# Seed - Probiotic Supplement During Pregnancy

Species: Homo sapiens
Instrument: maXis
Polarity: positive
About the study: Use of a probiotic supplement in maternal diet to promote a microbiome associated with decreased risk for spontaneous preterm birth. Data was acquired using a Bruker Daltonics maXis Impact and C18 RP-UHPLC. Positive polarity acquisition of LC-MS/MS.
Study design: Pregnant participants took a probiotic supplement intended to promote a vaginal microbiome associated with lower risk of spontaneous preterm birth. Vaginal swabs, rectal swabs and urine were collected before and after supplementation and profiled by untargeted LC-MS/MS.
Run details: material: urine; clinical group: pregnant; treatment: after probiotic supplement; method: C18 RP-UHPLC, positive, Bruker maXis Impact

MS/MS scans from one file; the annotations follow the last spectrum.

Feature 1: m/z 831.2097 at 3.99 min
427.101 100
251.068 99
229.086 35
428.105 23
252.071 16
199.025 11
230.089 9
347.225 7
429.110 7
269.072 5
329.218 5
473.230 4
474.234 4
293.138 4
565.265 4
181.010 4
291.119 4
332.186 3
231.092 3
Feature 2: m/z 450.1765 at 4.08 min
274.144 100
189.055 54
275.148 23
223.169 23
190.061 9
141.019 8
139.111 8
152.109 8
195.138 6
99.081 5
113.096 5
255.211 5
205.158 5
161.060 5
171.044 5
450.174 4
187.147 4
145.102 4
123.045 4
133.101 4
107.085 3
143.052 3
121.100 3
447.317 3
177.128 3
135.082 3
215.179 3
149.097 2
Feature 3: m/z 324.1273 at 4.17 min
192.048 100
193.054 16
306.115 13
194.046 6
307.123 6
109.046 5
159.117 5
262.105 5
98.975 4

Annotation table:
1 (831.2097): Composition C40H40NaO18+; not identified further.
Peak assignments: 181.010: C6H6NaO5+ | 199.025: C8H7O6+ | 229.086: C14H13O3+ | 251.068: C14H12NaO3+ | 427.101: C20H20NaO9+ | 473.230: C28H34NaO5+
2 (450.1765): Ion C22H28NO9+, likely [M+H]+ of C22H27NO9; structure open.
Possible structures for C22H27NO9 [M+H]+ (probability): O=C(O)C1OC(Oc2cc(C=CC=CC(=O)N3CCCCC3)ccc2O)C(O)C(O)C1O (21%) | O=C(O)C1OC(Oc2ccc(C=CC=CC(=O)N3CCCCC3)cc2O)C(O)C(O)C1O (in silico) (5%) | something else (74%)
Peak assignments: 99.081: C6H11O+ | 113.096: C7H13O+ | 139.111: C9H15O+ | 141.019: C6H5O4+ | 161.060: C10H9O2+ | 171.044: C11H7O2+ | 189.055: C11H9O3+ | 195.138: C12H19O2+ | 205.158: C14H21O+ | 223.169: C14H23O2+ | 255.211: C19H27+ | 274.144: C16H20NO3+ | 450.174: C22H28NO9+ precursor
3 (324.1273): Formula C16H21NO4S ([M+H]+), rings plus double bonds: 7. No structure assigned.
Peak assignments: 98.975: H3O4S+ | 159.117: C12H15+ | 192.048: C10H10NOS+ | 194.046: C9H8NO4+
